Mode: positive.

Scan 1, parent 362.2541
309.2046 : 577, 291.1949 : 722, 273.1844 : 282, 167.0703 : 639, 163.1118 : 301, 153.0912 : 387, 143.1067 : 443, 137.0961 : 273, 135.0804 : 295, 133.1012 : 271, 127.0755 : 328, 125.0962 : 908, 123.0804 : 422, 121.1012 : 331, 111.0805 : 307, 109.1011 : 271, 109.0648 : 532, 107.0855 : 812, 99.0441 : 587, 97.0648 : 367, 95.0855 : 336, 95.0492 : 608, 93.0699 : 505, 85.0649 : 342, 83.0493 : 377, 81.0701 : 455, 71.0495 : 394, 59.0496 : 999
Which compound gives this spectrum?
Ion C18H36NO6+, likely [M+NH4]+ of C18H32O6; structure open. Estimated probability 0.99. Elutes at 148 s.
Ranked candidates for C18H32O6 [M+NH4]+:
delta14-10-PhytoF, CCC(O)C=CC1OC(C(O)CCCCCCCC(=O)O)CC1O (6%)
delta14-9-PhytoF, CCC(O)C=CC(O)C1CC(O)C(CCCCCCCC(=O)O)O1 (5%)
FA 18:2+4O, CCC(O)C1CC(O)C(C=CC(O)CCCCCCCC(=O)O)O1 (4%)
something else (85%)

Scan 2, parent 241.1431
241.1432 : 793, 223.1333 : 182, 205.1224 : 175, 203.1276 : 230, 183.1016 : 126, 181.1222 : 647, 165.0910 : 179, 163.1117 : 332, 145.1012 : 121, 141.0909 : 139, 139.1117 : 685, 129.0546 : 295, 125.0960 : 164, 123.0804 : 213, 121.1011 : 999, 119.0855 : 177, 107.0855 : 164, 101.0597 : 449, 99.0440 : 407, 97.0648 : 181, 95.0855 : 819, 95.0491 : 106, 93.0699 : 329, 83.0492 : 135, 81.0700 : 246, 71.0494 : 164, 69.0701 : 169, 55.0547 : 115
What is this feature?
Composition C13H21O4+; not identified further. Estimated probability 0.99. Elutes at 149 s.

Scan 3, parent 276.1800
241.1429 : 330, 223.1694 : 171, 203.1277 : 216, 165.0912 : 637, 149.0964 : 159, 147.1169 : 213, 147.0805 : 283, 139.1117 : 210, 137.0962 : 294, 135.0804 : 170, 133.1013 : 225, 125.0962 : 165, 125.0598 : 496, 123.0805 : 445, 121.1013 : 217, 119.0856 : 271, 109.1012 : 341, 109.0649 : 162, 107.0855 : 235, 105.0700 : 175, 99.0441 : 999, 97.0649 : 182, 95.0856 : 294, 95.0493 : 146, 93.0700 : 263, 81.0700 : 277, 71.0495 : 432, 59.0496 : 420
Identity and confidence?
Ion C13H26NO5+, likely [M+NH4]+ of C13H22O5; structure open. Estimated probability 0.98. Elutes at 150 s.

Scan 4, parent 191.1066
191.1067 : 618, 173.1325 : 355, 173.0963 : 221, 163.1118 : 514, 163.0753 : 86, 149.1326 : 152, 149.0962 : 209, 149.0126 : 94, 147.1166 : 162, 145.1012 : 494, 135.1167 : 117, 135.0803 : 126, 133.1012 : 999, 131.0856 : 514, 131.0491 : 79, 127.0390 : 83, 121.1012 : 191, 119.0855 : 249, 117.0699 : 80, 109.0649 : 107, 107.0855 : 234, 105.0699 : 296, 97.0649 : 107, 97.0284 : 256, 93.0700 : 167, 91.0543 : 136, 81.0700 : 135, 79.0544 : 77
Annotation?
Composition C12H15O2+; not identified further. Estimated probability 1.00. Elutes at 152 s.

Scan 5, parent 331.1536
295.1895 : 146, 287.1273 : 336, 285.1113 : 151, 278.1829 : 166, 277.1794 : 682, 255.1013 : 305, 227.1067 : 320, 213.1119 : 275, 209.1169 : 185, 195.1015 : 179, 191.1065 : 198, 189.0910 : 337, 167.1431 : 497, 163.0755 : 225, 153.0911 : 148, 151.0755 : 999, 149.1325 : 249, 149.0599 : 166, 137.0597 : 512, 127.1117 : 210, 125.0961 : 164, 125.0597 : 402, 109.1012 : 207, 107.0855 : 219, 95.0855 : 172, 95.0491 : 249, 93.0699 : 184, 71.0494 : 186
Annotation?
Composition C19H23O5+; not identified further. Estimated probability 1.00. Elutes at 152 s.

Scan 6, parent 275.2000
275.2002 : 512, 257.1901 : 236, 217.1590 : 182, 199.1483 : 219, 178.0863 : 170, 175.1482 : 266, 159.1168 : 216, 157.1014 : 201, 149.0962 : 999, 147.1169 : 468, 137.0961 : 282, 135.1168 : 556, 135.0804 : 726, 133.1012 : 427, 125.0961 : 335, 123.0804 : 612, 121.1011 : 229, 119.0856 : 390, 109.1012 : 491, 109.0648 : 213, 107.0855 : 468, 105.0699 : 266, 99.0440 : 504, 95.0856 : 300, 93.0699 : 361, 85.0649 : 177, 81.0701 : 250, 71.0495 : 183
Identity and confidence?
Composition C18H27O2+; not identified further. Estimated probability 1.00. Elutes at 152 s.

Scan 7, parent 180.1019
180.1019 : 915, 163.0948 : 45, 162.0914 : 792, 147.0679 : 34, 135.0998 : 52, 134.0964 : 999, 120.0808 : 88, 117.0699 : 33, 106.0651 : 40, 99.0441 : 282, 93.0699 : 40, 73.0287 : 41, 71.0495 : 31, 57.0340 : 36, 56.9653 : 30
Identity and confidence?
Ion C10H14NO2+, likely [M+H]+ of C10H13NO2; structure open. Estimated probability 0.86. Elutes at 153 s.

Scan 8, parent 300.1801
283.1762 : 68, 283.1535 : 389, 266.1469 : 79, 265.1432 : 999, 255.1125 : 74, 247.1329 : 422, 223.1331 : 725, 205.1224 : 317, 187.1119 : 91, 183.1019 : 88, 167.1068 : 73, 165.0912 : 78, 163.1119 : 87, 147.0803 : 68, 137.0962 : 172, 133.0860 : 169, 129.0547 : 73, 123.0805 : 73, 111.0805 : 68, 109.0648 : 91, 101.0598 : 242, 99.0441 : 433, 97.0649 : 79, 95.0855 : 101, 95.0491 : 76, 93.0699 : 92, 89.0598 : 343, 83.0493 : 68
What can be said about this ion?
Ion C15H26NO5+, likely [M+NH4]+ of C15H22O5; structure open. Estimated probability 0.96. Elutes at 154 s.

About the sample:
Source given for the study: environmental samples
MS platform: Q Exactive
Preparation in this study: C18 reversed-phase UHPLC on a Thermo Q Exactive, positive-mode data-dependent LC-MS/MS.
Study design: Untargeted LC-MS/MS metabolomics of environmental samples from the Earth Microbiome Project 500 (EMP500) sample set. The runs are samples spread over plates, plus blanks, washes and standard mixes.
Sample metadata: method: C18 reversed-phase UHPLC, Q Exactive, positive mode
Dataset: EMP 500 Metabolomics
Repository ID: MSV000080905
